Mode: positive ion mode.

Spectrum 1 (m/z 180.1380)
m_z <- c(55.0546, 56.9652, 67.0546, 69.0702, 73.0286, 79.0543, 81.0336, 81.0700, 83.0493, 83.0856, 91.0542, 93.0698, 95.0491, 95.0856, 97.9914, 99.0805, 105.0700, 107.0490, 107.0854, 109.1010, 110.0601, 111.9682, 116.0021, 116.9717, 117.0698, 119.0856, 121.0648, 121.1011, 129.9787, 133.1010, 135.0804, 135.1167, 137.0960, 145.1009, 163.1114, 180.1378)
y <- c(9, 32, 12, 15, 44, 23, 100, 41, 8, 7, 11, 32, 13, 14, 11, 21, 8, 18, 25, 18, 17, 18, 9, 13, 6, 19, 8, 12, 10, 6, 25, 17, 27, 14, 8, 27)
ann <- c("C4H7+", NA, "C5H7+", "C5H9+", NA, "C6H7+", "C5H5O+", "C6H9+", "C5H7O+", "C6H11+", "C7H7+", "C7H9+", "C6H7O+", "C7H11+", NA, "C6H11O+", "C8H9+", "C7H7O+", "C8H11+", "C8H13+", "C6H8NO+", NA, NA, NA, "C9H9+", "C9H11+", "C8H9O+", "C9H13+", NA, "C10H13+", "C9H11O+", "C10H15+", "C9H13O+", "C11H13+", "C11H15O+", "C11H18NO+ (precursor)")
Ion formula C11H18NO+; adduct and structure open. tR 4.1 min.

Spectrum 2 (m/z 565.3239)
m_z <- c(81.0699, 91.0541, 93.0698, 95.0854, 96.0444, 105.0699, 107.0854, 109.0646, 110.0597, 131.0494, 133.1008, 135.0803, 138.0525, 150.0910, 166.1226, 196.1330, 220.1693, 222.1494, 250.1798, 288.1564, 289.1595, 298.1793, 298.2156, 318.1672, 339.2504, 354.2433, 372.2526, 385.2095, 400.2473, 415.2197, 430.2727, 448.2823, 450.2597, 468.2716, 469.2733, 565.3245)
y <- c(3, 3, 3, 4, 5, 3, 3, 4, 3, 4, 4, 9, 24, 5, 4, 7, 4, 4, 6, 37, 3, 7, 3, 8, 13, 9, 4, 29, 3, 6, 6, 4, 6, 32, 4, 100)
ann <- c("C6H9+", "C7H7+", "C7H9+", "C7H11+", "C5H6NO+", "C8H9+", "C8H11+", "C7H9O+", "C6H8NO+", "C9H7O+", "C10H13+", "C9H11O+", "C5H9NNaO2+", "C9H12NO+", "C10H16NO+", "C11H18NO2+", "C14H22NO+", "C13H20NO2+", "C15H24NO2+", "C15H23NNaO3+", NA, "C19H24NO2+", "C20H28NO+", "C16H25NNaO4+", "C18H36NaO4+", "C23H32NO2+", "C23H34NO3+", "C20H30N2NaO4+", NA, "C21H32N2NaO5+", NA, "C27H39NNaO3+", "C26H37NNaO4+", "C26H39NNaO5+", NA, "C31H46N2NaO6+ (precursor)")
Ion formula C31H46N2NaO6+; adduct and structure open. Another ion of the same compound would help confirm this. tR 4.1 min.

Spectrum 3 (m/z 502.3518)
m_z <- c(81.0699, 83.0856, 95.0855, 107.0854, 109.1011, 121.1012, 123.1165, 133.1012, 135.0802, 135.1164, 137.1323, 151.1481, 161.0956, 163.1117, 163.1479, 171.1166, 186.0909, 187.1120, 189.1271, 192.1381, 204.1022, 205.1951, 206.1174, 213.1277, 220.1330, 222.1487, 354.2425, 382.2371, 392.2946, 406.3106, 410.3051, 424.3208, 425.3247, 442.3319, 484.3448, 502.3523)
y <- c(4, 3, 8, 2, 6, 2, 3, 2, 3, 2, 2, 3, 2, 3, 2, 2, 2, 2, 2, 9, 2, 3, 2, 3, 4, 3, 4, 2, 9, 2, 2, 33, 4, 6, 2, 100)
ann <- c("C6H9+", "C6H11+", "C7H11+", "C8H11+", "C8H13+", "C9H13+", "C9H15+", "C10H13+", "C9H11O+", "C10H15+", "C10H17+", "C11H19+", "C11H13O+", "C11H15O+", "C12H19+", "C13H15+", "C12H12NO+", "C13H15O+", "C13H17O+", "C12H18NO+", "C12H14NO2+", "C15H25+", "C12H16NO2+", "C15H17O+", "C13H18NO2+", "C13H20NO2+", "C23H32NO2+", NA, "C27H38NO+", "C28H40NO+", "C27H40NO2+", "C28H42NO2+", NA, "C28H44NO3+", NA, "C30H48NO5+ (precursor)")
Ion formula C30H48NO5+; adduct and structure open. tR 4.1 min.

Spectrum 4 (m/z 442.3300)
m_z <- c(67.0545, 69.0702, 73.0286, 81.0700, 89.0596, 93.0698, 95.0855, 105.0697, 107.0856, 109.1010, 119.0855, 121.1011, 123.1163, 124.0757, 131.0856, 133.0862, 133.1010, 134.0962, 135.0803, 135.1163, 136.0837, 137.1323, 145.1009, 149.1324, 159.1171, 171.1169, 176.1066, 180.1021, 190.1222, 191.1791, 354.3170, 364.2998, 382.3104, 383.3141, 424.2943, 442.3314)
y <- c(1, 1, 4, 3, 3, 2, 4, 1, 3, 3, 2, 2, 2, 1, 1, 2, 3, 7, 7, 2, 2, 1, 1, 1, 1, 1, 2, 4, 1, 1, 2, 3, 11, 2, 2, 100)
ann <- c("C5H7+", "C5H9+", "C3H5O2+", "C6H9+", NA, "C7H9+", "C7H11+", "C8H9+", "C8H11+", "C8H13+", "C9H11+", "C9H13+", "C9H15+", "C7H10NO+", "C10H11+", NA, "C10H13+", "C9H12N+", "C9H11O+", "C10H15+", NA, "C10H17+", "C11H13+", "C11H17+", "C12H15+", "C13H15+", "C11H14NO+", "C10H14NO2+", "C12H16NO+", "C14H23+", NA, "C26H38N+", "C26H40NO+", NA, NA, "C28H44NO3+ (precursor)")
Ion formula C28H44NO3+; adduct and structure open. tR 4.1 min.

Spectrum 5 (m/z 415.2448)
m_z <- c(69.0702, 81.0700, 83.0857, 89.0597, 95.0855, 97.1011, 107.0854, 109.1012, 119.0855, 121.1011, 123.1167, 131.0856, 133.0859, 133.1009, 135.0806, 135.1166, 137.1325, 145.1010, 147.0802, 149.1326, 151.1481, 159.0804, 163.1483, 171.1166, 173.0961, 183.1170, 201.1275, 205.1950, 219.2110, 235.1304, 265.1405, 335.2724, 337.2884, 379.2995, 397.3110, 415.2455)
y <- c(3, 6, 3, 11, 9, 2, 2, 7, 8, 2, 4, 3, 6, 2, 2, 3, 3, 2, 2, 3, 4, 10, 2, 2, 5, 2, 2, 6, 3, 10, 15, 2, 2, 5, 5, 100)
ann <- c("C5H9+", "C6H9+", "C6H11+", NA, "C7H11+", "C7H13+", "C8H11+", "C8H13+", "C9H11+", "C9H13+", "C9H15+", "C10H11+", NA, "C10H13+", "C9H11O+", "C10H15+", "C10H17+", "C11H13+", "C10H11O+", "C11H17+", "C11H19+", "C11H11O+", "C12H19+", "C13H15+", "C12H13O+", "C14H15+", "C14H17O+", "C15H25+", "C16H27+", "C12H20NaO3+", "C13H22NaO4+", NA, NA, NA, NA, "C23H36NaO5+ (precursor)")
C23H36NaO5+; most likely C23H36O5 as [M+Na]+. No structure assigned. tR 4.2 min.

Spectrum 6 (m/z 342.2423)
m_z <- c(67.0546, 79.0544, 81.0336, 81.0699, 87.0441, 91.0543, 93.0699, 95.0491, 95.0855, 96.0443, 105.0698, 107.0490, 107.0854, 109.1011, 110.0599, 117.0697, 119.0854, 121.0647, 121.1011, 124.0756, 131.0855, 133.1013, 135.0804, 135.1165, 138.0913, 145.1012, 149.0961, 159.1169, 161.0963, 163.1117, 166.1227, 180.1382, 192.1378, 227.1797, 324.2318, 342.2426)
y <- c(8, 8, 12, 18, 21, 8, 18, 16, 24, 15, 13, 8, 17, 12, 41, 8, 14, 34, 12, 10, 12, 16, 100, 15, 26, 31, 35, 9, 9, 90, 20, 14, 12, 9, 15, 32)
ann <- c("C5H7+", "C6H7+", "C5H5O+", "C6H9+", "C4H7O2+", "C7H7+", "C7H9+", "C6H7O+", "C7H11+", "C5H6NO+", "C8H9+", "C7H7O+", "C8H11+", "C8H13+", "C6H8NO+", "C9H9+", "C9H11+", "C8H9O+", "C9H13+", "C7H10NO+", "C10H11+", "C10H13+", "C9H11O+", "C10H15+", "C8H12NO+", "C11H13+", "C10H13O+", "C12H15+", "C11H13O+", "C11H15O+", "C10H16NO+", "C11H18NO+", "C12H18NO+", "C17H23+", "C22H30NO+", "C22H32NO2+ (precursor)")
Ion formula C22H32NO2+; adduct and structure open. tR 4.1 min.

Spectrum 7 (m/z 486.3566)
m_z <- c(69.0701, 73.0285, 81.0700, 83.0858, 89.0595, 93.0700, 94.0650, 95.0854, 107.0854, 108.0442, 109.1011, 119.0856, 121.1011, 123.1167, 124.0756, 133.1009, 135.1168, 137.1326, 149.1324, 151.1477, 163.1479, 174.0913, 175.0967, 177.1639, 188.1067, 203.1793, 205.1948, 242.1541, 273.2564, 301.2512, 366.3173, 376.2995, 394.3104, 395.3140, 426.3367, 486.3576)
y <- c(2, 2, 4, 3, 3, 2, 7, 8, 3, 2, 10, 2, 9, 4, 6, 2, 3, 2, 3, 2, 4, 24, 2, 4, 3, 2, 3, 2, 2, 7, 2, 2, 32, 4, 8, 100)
ann <- c("C5H9+", "C3H5O2+", "C6H9+", "C6H11+", NA, "C7H9+", "C6H8N+", "C7H11+", "C8H11+", "C6H6NO+", "C8H13+", "C9H11+", "C9H13+", "C9H15+", "C7H10NO+", "C10H13+", "C10H15+", "C10H17+", "C11H17+", "C11H19+", "C12H19+", "C11H12NO+", NA, "C13H21+", "C12H14NO+", "C15H23+", "C15H25+", "C16H20NO+", "C20H33+", "C21H33O+", NA, "C27H38N+", "C27H40NO+", NA, "C28H44NO2+", "C30H48NO4+ (precursor)")
Ion formula C30H48NO4+; adduct and structure open. tR 4.1 min.

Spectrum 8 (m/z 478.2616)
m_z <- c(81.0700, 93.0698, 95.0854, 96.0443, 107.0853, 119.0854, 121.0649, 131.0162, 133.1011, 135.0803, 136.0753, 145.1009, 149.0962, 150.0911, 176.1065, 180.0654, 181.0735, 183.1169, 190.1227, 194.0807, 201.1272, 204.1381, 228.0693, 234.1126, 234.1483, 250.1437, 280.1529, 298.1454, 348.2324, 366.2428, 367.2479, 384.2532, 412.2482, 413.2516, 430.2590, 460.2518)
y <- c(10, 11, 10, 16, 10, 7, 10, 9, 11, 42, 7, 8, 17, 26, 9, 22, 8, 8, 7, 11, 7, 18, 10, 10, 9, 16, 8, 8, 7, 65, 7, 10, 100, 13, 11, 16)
ann <- c("C6H9+", "C7H9+", "C7H11+", "C5H6NO+", "C8H11+", "C9H11+", "C8H9O+", "C5H7O2S+", "C10H13+", "C9H11O+", "C8H10NO+", "C11H13+", "C10H13O+", "C9H12NO+", "C11H14NO+", "C9H10NO3+", NA, "C14H15+", "C12H16NO+", "C10H12NO3+", "C14H17O+", "C13H18NO+", "C10H14NO3S+", "C13H16NO3+", "C14H20NO2+", "C14H20NO3+", NA, NA, "C24H30NO+", "C24H32NO2+", NA, "C24H34NO3+", "C25H34NO4+", NA, "C25H36NO5+", "C26H38NO4S+")
Ion formula C26H40NO5S+; adduct and structure open. tR 4.1 min.

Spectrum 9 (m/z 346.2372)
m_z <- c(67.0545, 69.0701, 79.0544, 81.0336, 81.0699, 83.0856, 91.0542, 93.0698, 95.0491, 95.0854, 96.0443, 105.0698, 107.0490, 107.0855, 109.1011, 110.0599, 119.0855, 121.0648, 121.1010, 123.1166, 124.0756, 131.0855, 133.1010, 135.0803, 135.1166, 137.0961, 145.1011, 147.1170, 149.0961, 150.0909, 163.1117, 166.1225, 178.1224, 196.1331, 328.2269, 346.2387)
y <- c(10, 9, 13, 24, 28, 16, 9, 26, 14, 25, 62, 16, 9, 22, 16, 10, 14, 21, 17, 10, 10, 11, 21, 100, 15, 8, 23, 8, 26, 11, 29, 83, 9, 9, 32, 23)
ann <- c("C5H7+", "C5H9+", "C6H7+", "C5H5O+", "C6H9+", "C6H11+", "C7H7+", "C7H9+", "C6H7O+", "C7H11+", "C5H6NO+", "C8H9+", "C7H7O+", "C8H11+", "C8H13+", "C6H8NO+", "C9H11+", "C8H9O+", "C9H13+", "C9H15+", "C7H10NO+", "C10H11+", "C10H13+", "C9H11O+", "C10H15+", "C9H13O+", "C11H13+", "C11H15+", "C10H13O+", "C9H12NO+", "C11H15O+", "C10H16NO+", "C11H16NO+", "C11H18NO2+", "C21H30NO2+", "C21H32NO3+ (precursor)")
C21H32NO3+; most likely C21H31NO3 as [M+H]+. No structure assigned. tR 4.1 min.

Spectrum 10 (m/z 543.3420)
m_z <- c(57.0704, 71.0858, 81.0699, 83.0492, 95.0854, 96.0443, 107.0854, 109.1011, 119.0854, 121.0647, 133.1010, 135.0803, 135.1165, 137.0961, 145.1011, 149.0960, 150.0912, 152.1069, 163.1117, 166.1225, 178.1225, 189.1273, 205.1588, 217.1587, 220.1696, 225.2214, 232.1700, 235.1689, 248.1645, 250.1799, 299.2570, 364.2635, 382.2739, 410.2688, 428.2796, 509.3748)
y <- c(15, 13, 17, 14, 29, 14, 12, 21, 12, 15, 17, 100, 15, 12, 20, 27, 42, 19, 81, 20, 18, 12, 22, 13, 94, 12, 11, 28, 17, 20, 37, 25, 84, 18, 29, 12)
ann <- c("C4H9+", "C5H11+", "C6H9+", "C5H7O+", "C7H11+", "C5H6NO+", "C8H11+", "C8H13+", "C9H11+", "C8H9O+", "C10H13+", "C9H11O+", "C10H15+", "C9H13O+", "C11H13+", "C10H13O+", "C9H12NO+", "C9H14NO+", "C11H15O+", "C10H16NO+", "C11H16NO+", "C13H17O+", "C14H21O+", "C15H21O+", "C14H22NO+", "C15H29O+", "C15H22NO+", "C15H23O2+", "C15H22NO2+", "C15H24NO2+", "C18H35O3+", "C25H34NO+", "C25H36NO2+", "C26H36NO3+", "C26H38NO4+", NA)
Ion formula C31H47N2O6+; adduct and structure open. tR 4.1 min.

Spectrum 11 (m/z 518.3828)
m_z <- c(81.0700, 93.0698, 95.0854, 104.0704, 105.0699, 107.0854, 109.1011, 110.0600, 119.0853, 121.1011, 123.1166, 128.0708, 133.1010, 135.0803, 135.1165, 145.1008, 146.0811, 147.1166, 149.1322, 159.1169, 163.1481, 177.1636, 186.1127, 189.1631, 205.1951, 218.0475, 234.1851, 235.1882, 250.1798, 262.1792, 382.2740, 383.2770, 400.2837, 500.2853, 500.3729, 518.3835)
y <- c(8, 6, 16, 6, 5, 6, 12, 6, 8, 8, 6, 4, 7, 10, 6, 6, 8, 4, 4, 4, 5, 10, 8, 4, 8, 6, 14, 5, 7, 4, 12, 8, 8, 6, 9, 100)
ann <- c("C6H9+", "C7H9+", "C7H11+", "C4H10NO2+", "C8H9+", "C8H11+", "C8H13+", "C6H8NO+", "C9H11+", "C9H13+", "C9H15+", "C6H10NO2+", "C10H13+", "C9H11O+", "C10H15+", "C11H13+", "C6H12NO3+", "C11H15+", "C11H17+", "C12H15+", "C12H19+", "C13H21+", "C9H16NO3+", "C14H21+", "C15H25+", NA, "C15H24NO+", NA, "C15H24NO2+", "C16H24NO2+", NA, NA, "C25H38NO3+", NA, "C31H50NO4+", "C31H52NO5+ (precursor)")
Ion formula C31H52NO5+; adduct and structure open. tR 4.2 min.

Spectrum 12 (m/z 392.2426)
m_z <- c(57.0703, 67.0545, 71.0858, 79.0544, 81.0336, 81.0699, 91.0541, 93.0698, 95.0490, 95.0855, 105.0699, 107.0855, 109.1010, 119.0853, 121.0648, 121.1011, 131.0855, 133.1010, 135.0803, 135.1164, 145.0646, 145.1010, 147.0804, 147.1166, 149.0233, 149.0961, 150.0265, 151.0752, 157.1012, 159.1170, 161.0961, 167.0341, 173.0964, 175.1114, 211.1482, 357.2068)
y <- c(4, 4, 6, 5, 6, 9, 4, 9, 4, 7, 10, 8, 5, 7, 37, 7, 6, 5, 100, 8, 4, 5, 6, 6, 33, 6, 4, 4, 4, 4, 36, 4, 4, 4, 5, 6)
ann <- c("C4H9+", NA, "C5H11+", "C6H7+", "C5H5O+", "C6H9+", NA, "C7H9+", NA, "C7H11+", "C8H9+", "C8H11+", "C8H13+", "C9H11+", "C8H9O+", "C9H13+", "C10H11+", "C10H13+", "C9H11O+", "C10H15+", NA, "C11H13+", "C10H11O+", "C11H15+", "C8H5O3+", "C10H13O+", NA, "C9H11O2+", NA, "C12H15+", "C11H13O+", NA, NA, NA, "C16H19+", "C22H29O4+")
Ion formula C22H34NO5+; adduct and structure open. tR 4.2 min.

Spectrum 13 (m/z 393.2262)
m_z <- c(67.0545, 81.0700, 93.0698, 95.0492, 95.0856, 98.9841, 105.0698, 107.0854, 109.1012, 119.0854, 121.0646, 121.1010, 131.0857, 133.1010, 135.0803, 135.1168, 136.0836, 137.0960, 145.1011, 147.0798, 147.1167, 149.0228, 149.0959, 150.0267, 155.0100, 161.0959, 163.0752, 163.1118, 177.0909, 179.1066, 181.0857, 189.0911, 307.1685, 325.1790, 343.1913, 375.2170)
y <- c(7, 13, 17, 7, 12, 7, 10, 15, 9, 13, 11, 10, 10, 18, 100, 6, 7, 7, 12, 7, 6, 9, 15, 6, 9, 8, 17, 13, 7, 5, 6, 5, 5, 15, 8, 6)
ann <- c("C5H7+", "C6H9+", "C7H9+", "C6H7O+", "C7H11+", NA, "C8H9+", "C8H11+", "C8H13+", "C9H11+", "C8H9O+", "C9H13+", "C10H11+", "C10H13+", "C9H11O+", "C10H15+", NA, "C9H13O+", "C11H13+", "C10H11O+", "C11H15+", "C8H5O3+", "C10H13O+", NA, NA, "C11H13O+", "C10H11O2+", "C11H15O+", "C11H13O2+", "C11H15O2+", "C10H13O3+", "C12H13O2+", "C21H23O2+", "C21H25O3+", "C21H27O4+", "C22H31O5+")
Ion formula C22H33O6+; adduct and structure open. tR 4.1 min.

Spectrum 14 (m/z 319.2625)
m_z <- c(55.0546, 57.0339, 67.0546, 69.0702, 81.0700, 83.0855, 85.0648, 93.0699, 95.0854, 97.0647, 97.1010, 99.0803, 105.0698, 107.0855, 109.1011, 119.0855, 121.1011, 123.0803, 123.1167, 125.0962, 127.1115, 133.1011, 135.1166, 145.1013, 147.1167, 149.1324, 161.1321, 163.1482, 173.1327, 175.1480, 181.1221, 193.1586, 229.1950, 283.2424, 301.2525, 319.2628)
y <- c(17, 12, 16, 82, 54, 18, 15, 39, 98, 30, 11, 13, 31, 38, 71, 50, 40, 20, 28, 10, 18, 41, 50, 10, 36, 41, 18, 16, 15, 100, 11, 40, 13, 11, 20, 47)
ann <- c("C4H7+", "C3H5O+", "C5H7+", "C5H9+", "C6H9+", "C6H11+", "C5H9O+", "C7H9+", "C7H11+", "C6H9O+", "C7H13+", "C6H11O+", "C8H9+", "C8H11+", "C8H13+", "C9H11+", "C9H13+", "C8H11O+", "C9H15+", "C8H13O+", "C8H15O+", "C10H13+", "C10H15+", "C11H13+", "C11H15+", "C11H17+", "C12H17+", "C12H19+", "C13H17+", "C13H19+", "C11H17O2+", "C13H21O+", "C17H25+", "C21H31+", "C21H33O+", "C21H35O2+ (precursor)")
Ion formula C21H35O2+; adduct and structure open. tR 4.1 min.

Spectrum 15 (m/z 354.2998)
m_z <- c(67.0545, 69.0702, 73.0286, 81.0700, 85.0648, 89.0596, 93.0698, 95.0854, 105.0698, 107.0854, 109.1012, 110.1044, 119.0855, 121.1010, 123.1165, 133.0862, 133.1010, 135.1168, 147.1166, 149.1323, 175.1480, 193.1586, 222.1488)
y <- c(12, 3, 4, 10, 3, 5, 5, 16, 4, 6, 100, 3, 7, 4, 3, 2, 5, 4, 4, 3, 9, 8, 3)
ann <- c("C5H7+", NA, NA, "C6H9+", NA, NA, "C7H9+", "C7H11+", "C8H9+", "C8H11+", "C8H13+", NA, "C9H11+", "C9H13+", NA, NA, "C10H13+", "C10H15+", NA, NA, "C13H19+", "C13H21O+", NA)
Ion formula C21H40NO3+; adduct and structure open. tR 4.1 min.

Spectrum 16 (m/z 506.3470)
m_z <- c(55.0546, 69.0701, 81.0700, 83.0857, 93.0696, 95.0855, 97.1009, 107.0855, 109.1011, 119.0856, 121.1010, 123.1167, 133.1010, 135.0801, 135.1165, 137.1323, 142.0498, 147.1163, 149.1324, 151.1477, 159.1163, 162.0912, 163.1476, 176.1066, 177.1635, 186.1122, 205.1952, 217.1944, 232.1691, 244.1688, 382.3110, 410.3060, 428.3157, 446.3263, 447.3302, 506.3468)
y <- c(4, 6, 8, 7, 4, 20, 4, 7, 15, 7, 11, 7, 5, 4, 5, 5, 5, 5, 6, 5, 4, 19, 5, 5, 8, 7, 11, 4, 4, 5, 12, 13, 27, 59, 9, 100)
ann <- c("C4H7+", "C5H9+", "C6H9+", "C6H11+", "C7H9+", "C7H11+", "C7H13+", "C8H11+", "C8H13+", "C9H11+", "C9H13+", "C9H15+", "C10H13+", "C9H11O+", "C10H15+", "C10H17+", "C6H8NO3+", "C11H15+", "C11H17+", "C11H19+", "C12H15+", "C10H12NO+", "C12H19+", "C11H14NO+", "C13H21+", "C9H16NO3+", "C15H25+", "C16H25+", "C15H22NO+", "C16H22NO+", "C26H40NO+", "C27H40NO2+", "C27H42NO3+", "C27H44NO4+", NA, "C29H48NO6+ (precursor)")
Ion formula C29H48NO6+; adduct and structure open. tR 4.1 min.

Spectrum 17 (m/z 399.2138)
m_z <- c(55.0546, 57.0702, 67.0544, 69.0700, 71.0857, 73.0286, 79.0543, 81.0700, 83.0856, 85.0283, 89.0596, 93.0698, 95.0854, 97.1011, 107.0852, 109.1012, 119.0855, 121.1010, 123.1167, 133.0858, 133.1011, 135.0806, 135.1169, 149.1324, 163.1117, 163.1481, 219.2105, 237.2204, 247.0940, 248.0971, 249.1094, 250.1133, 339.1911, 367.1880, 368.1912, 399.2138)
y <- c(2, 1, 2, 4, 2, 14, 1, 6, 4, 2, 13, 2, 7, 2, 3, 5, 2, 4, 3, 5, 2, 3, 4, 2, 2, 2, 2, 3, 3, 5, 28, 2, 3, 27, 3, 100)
ann <- c("C4H7+", "C4H9+", "C5H7+", "C5H9+", "C5H11+", "C3H5O2+", "C6H7+", "C6H9+", "C6H11+", "C4H5O2+", NA, "C7H9+", "C7H11+", "C7H13+", "C8H11+", "C8H13+", "C9H11+", "C9H13+", "C9H15+", NA, "C10H13+", "C9H11O+", "C10H15+", "C11H17+", "C11H15O+", "C12H19+", "C16H27+", "C16H29O+", "C12H16NaO4+", NA, "C12H18NaO4+", NA, NA, "C21H28NaO4+", NA, "C22H32NaO5+ (precursor)")
C22H32NaO5+; most likely C22H32O5 as [M+Na]+. No structure assigned. tR 4.2 min.

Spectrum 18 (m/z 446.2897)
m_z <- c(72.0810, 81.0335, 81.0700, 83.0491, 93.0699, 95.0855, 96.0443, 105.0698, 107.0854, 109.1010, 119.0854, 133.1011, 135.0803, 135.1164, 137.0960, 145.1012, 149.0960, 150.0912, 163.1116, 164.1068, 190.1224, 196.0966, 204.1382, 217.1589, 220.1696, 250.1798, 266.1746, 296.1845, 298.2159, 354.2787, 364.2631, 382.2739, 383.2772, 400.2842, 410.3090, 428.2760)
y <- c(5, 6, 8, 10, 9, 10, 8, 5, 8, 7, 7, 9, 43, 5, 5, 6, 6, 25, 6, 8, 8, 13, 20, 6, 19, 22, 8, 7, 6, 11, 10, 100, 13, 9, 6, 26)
ann <- c("C4H10N+", "C5H5O+", "C6H9+", "C5H7O+", "C7H9+", "C7H11+", "C5H6NO+", "C8H9+", "C8H11+", "C8H13+", "C9H11+", "C10H13+", "C9H11O+", "C10H15+", "C9H13O+", "C11H13+", "C10H13O+", "C9H12NO+", "C11H15O+", "C10H14NO+", "C12H16NO+", "C10H14NO3+", "C13H18NO+", "C15H21O+", "C14H22NO+", "C15H24NO2+", "C15H24NO3+", "C16H26NO4+", "C20H28NO+", "C24H36NO+", "C25H34NO+", "C25H36NO2+", NA, "C25H38NO3+", NA, NA)
Ion formula C26H40NO5+; adduct and structure open. tR 4.1 min.

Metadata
Source given for the study: environmental samples
Instrument: Q Exactive
Preparation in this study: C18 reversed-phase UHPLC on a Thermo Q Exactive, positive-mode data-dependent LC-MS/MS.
Study design: Untargeted LC-MS/MS metabolomics of environmental samples from the Earth Microbiome Project 500 (EMP500) sample set. The runs are samples spread over plates, plus blanks, washes and standard mixes.
Run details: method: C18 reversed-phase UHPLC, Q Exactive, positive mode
Title: EMP 500 Metabolomics
